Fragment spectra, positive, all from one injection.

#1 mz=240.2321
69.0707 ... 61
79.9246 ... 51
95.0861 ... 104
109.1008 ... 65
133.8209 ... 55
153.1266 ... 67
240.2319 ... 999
Composition C15H30NO+; not identified further. It comes off at 136 s.
Assigned peaks: 240.2319 = precursor; 109.1008 = C8H13+; 95.0861 = C7H11+; 69.0707 = C5H9+

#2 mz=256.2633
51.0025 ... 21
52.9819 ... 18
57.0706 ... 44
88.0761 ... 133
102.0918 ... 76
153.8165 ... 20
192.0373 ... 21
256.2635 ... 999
C16H34NO+; most likely C16H33NO as [M+H]+. No structure assigned. It comes off at 165 s.
Assigned peaks: 256.2635 = precursor; 102.0918 = C5H12NO+; 88.0761 = C4H10NO+; 57.0706 = C4H9+
Ranked candidates for C16H33NO [M+H]+: 0.29 Palmitamide, CCCCCCCCCCCCCCCC(N)=O; 0.04 4-Dodecylmorpholine, CCCCCCCCCCCCN1CCOCC1; 0.67 none of these

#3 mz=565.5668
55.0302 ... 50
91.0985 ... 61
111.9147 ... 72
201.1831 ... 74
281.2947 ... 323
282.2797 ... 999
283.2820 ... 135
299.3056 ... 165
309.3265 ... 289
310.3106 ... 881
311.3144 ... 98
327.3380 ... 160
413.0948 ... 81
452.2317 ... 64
C36H73N2O2+; most likely C36H72N2O2 as [M+H]+. No structure assigned. Class: Fatty Acyls. It comes off at 238 s.
Assigned peaks: 327.3380 = C20H43N2O+; 310.3106 = C20H40NO+; 309.3265 = C20H41N2+; 299.3056 = C18H39N2O+; 282.2797 = C18H36NO+; 55.0302 = C2H3N2+
Ranked candidates for C36H72N2O2 [M+H]+: 0.58 N-[2-(hexadecanoylamino)ethyl]octadecanamide, CCCCCCCCCCCCCCCCCC(=O)NCCNC(=O)CCCCCCCCCCCCCCC; 0.42 none of these

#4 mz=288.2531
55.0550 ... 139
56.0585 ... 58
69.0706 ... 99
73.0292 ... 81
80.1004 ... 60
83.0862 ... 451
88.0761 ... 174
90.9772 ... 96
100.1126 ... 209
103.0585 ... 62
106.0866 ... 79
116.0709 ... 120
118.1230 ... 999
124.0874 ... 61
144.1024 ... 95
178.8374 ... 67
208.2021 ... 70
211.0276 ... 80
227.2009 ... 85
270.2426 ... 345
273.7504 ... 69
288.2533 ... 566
C16H34NO3+; most likely C16H33NO3 as [M+H]+. No structure assigned. Class: Fatty Acyls. It comes off at 621 s.
Assigned peaks: 288.2533 = precursor; 270.2426 = C16H32NO2+ (loss of H2O); 227.2009 = C14H27O2+ (loss of C2H7NO); 144.1024 = C7H14NO2+; 118.1230 = C6H16NO+; 116.0709 = C5H10NO2+; 106.0866 = C4H12NO2+; 100.1126 = C6H14N+; 88.0761 = C4H10NO+; 83.0862 = C6H11+; 73.0292 = C3H5O2+; 69.0706 = C5H9+; 55.0550 = C4H7+

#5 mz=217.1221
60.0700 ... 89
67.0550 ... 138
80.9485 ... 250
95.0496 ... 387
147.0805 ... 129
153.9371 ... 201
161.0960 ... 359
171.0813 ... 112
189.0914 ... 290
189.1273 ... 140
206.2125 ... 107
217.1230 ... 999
Composition C14H17O2+; not identified further. It comes off at 627 s.
Assigned peaks: 217.1230 = precursor; 189.1273 = C13H17O+ (loss of CO); 189.0914 = C12H13O2+ (loss of C2H4); 171.0813 = C12H11O+ (loss of C2H6O); 161.0960 = C11H13O+ (loss of C3H4O); 147.0805 = C10H11O+ (loss of C4H6O); 95.0496 = C6H7O+; 67.0550 = C5H7+

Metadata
Organism listed for the study: Rattus norvegicus
MS platform: Q Exactive
Preparation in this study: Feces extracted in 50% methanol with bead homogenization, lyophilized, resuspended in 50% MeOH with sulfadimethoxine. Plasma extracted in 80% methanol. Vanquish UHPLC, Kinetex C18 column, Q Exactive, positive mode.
Method: wash method
Data set: ONR Primary - Stool and Plasma
